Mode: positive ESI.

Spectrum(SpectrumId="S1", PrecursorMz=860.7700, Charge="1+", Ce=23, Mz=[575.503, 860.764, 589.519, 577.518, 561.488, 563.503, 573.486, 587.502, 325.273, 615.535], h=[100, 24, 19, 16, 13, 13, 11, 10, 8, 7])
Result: Peaks explained: 589.519 C38H69O4+, 577.518 C37H69O4+, 575.503 C37H67O4+, 573.486 C37H65O4+, 563.503 C36H67O4+, 561.488 C36H65O4+. Lipid: TG 51:3 (C54H98O6, [M+NH4]+). Only the total of carbons and double bonds is known. Retention 11.9 min.

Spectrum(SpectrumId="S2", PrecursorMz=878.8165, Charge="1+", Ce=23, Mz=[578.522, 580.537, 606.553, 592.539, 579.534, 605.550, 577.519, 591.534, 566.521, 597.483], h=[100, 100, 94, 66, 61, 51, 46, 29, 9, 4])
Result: Fragments: 605.550 C39H73O4+, 579.534 C37H71O4+, 577.519 C37H69O4+. [M+NH4]+ of TG 52:1, C55H104O6 (rule-based lipid annotation). Sum composition; the individual chains are not resolved. Retention 12.6 min.

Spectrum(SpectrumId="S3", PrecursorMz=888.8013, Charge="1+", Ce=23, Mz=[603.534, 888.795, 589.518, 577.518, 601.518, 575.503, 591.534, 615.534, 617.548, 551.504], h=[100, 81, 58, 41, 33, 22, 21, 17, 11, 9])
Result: triacylglycerol; TG 53:3; C56H102O6; [M+NH4]+. Retention 12.3 min.

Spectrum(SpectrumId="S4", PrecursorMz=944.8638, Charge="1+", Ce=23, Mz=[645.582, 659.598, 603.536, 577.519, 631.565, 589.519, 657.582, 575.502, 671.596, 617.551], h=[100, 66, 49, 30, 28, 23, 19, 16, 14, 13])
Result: Lipid: TG 57:3 (C60H110O6, [M+NH4]+). Retention 13.0 min.

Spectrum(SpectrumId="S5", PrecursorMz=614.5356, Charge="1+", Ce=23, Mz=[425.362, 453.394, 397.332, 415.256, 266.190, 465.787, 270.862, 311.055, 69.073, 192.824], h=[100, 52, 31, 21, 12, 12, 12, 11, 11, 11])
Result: Main product ions: 453.394 C28H53O4+, 425.362 C26H49O4+. Likely formula C36H68O6 ([M+NH4]+, ion C36H72NO6+). Likely class: Glycerolipids. Retention 13.4 min.

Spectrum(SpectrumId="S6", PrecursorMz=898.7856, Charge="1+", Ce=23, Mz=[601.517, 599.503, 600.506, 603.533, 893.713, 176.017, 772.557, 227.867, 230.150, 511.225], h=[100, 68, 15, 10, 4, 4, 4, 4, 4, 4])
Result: Assigned ions: 601.517 C39H69O4+, 599.503 C39H67O4+. Level 3: TG 54:5 | C57H100O6 | [M+NH4]+. Sum composition; the individual chains are not resolved. Retention 13.4 min.

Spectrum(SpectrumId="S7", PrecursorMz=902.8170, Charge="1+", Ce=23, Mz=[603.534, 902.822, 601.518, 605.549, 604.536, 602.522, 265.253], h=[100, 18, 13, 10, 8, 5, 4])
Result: [M+NH4]+ of TG 54:3, C57H104O6 (rule-based lipid annotation). Sum composition; the individual chains are not resolved. Retention 12.9 min.

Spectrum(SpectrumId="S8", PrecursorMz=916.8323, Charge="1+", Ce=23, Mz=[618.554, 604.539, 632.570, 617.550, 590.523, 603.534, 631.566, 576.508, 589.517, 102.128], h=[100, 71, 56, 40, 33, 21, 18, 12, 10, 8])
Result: Lipid: TG 55:3 (C58H106O6, [M+NH4]+). Retention 12.6 min.

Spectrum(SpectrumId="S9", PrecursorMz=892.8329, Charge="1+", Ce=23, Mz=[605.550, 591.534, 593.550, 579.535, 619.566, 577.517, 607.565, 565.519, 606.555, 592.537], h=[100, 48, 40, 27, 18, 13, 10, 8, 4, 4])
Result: Level 3: TG 53:1 | C56H106O6 | [M+NH4]+. Retention 12.9 min.

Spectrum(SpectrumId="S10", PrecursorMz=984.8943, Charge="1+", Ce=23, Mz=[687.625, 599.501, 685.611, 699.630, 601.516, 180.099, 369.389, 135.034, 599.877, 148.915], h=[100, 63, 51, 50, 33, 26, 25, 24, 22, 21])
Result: Fragment formulas: 699.630 C46H83O4+, 685.611 C45H81O4+. [M+NH4]+ of TG 60:4, C63H114O6 (rule-based lipid annotation). Retention 13.4 min.

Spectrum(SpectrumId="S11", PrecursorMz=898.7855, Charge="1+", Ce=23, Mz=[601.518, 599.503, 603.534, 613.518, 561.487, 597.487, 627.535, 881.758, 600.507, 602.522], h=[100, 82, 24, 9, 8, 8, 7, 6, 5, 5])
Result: [M+NH4]+ of TG 54:5, C57H100O6 (rule-based lipid annotation). Only the total of carbons and double bonds is known. Retention 11.9 min.

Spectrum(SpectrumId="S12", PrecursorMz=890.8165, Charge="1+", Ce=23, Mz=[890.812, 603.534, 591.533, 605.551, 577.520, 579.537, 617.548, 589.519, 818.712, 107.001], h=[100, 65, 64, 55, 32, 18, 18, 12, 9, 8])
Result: Fragment formulas: 605.551 C39H73O4+, 603.534 C39H71O4+, 591.533 C38H71O4+, 577.520 C37H69O4+. Lipid: TG 53:2 (C56H104O6, [M+NH4]+). Retention 12.7 min.

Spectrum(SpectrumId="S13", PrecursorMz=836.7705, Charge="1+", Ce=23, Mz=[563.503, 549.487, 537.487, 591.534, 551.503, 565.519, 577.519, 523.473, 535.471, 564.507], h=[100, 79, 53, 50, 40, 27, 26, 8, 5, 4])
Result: [M+NH4]+ of TG 49:1, C52H98O6 (rule-based lipid annotation). Retention 12.0 min.

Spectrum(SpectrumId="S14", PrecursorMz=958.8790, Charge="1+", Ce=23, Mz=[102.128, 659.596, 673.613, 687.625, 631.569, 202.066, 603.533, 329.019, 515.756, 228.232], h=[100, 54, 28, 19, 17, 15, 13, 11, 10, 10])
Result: Assigned ions: 673.613 C44H81O4+, 659.596 C43H79O4+, 603.533 C39H71O4+, 228.232 C14H30NO+. The ion is C61H116NO6+. Likely class: Glycerolipids. Retention 13.2 min.

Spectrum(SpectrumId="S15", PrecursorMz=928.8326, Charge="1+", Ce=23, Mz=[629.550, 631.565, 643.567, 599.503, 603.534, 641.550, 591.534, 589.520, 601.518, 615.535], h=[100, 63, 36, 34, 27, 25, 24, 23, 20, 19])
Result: Fragment formulas: 643.567 C42H75O4+, 641.550 C42H73O4+, 631.565 C41H75O4+, 629.550 C41H73O4+, 603.534 C39H71O4+, 599.503 C39H67O4+. Level 3: TG 56:4 | C59H106O6 | [M+NH4]+. Only the total of carbons and double bonds is known. Retention 12.6 min.

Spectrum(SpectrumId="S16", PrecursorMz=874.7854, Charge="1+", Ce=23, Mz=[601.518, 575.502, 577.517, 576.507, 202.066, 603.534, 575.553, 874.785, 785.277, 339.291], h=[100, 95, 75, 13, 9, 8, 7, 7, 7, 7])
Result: [M+NH4]+ of TG 52:3, C55H100O6 (rule-based lipid annotation). Only the total of carbons and double bonds is known. Retention 13.0 min.

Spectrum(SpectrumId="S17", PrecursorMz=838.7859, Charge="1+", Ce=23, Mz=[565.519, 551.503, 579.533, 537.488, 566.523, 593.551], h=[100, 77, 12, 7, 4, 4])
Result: Fragment formulas: 579.533 C37H71O4+, 565.519 C36H69O4+, 551.503 C35H67O4+. Level 3: TG 49:0 | C52H100O6 | [M+NH4]+. Retention 12.4 min.

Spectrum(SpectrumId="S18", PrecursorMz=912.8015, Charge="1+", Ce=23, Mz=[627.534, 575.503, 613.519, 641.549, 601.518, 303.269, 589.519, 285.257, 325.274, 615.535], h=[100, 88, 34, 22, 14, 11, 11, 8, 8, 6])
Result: Assigned ions: 641.549 C42H73O4+, 627.534 C41H71O4+, 613.519 C40H69O4+, 575.503 C37H67O4+. Lipid: TG 55:5 (C58H102O6, [M+NH4]+). Retention 12.1 min.

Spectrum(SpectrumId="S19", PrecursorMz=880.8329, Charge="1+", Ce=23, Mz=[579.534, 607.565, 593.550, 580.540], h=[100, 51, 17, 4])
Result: triacylglycerol; TG 52:0; C55H106O6; [M+NH4]+. Only the total of carbons and double bonds is known. Retention 13.0 min.

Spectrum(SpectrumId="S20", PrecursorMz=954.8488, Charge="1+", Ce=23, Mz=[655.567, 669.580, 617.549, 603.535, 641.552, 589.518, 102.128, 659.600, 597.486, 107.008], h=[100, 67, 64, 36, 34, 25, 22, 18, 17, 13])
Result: The ion is C61H112NO6+. Likely class: Glycerolipids. Retention 12.7 min.

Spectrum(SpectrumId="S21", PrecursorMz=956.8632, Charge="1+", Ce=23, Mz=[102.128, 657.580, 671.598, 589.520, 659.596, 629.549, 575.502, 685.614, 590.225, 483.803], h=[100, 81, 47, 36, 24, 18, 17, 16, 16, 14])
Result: The ion is C61H114NO6+. Likely class: Glycerolipids. Retention 12.9 min.

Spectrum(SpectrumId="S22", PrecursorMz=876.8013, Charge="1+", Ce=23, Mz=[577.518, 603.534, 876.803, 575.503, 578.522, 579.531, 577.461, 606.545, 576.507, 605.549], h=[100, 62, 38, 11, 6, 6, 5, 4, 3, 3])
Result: [M+NH4]+ of TG 52:2, C55H102O6 (rule-based lipid annotation). Retention 12.8 min.

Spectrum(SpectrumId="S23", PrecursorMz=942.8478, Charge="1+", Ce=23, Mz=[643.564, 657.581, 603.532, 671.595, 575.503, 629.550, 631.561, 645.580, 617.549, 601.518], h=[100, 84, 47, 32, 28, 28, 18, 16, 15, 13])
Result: Peaks explained: 657.581 C43H77O4+, 645.580 C42H77O4+, 643.564 C42H75O4+, 629.550 C41H73O4+, 617.549 C40H73O4+, 575.503 C37H67O4+. triacylglycerol; TG 57:4; C60H108O6; [M+NH4]+. Only the total of carbons and double bonds is known. Retention 12.8 min.

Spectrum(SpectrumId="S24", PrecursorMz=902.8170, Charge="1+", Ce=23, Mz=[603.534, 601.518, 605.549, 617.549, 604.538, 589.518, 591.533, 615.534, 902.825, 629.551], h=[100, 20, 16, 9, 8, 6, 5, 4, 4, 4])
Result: Main product ions: 617.549 C40H73O4+, 605.549 C39H73O4+, 603.534 C39H71O4+, 601.518 C39H69O4+, 591.533 C38H71O4+, 589.518 C38H69O4+. [M+NH4]+ of TG 54:3, C57H104O6 (rule-based lipid annotation). Sum composition; the individual chains are not resolved. Retention 12.5 min.

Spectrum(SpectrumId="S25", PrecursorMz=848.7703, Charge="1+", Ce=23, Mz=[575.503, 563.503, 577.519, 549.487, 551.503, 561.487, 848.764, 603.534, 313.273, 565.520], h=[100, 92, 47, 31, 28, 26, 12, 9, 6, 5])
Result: Main product ions: 577.519 C37H69O4+, 575.503 C37H67O4+, 563.503 C36H67O4+. Level 3: TG 50:2 | C53H98O6 | [M+NH4]+. Only the total of carbons and double bonds is known. Retention 12.0 min.

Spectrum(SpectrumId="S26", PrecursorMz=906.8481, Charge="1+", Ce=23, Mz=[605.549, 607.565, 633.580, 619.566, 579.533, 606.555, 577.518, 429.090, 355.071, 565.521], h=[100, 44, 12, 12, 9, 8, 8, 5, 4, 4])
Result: triacylglycerol; TG 54:1; C57H108O6; [M+NH4]+. Sum composition; the individual chains are not resolved. Retention 13.1 min.

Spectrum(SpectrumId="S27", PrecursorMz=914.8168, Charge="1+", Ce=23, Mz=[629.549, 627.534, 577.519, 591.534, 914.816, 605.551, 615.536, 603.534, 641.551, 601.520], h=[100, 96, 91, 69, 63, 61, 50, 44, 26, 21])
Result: triacylglycerol; TG 55:4; C58H104O6; [M+NH4]+. Only the total of carbons and double bonds is known. Retention 12.5 min.

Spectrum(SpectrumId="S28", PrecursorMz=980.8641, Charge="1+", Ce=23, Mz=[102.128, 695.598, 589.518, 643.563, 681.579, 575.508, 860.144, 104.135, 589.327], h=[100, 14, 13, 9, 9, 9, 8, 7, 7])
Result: Fragments: 695.598 C46H79O4+, 589.518 C38H69O4+. The ion is C63H114NO6+. Likely class: Glycerolipids. Retention 12.8 min.

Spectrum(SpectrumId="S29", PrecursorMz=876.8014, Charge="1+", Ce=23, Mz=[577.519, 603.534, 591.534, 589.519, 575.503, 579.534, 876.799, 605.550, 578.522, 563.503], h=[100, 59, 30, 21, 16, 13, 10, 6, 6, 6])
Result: triacylglycerol; TG 52:2; C55H102O6; [M+NH4]+. Only the total of carbons and double bonds is known. Retention 12.5 min.

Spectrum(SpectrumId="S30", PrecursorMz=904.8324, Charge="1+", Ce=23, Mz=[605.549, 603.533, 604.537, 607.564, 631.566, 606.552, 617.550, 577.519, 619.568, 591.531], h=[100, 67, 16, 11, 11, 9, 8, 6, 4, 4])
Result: Main product ions: 631.566 C41H75O4+, 617.550 C40H73O4+, 605.549 C39H73O4+, 603.533 C39H71O4+, 577.519 C37H69O4+. Lipid: TG 54:2 (C57H106O6, [M+NH4]+). Only the total of carbons and double bonds is known. Retention 12.9 min.

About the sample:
Organism or sample type: Homo sapiens
Acquired on: Thermo Orbitrap Exploris 240
Strain: HFF-hTERT fibroblasts
Time: 72 hours post infection
Material: cultured fibroblast cells
Treatment: mock infection
Sample: chromatography: Reversed phase; Phenomenex Kinetex C18 (100 x 2.1mm,2.6um); infection status: Uninfected
Dataset: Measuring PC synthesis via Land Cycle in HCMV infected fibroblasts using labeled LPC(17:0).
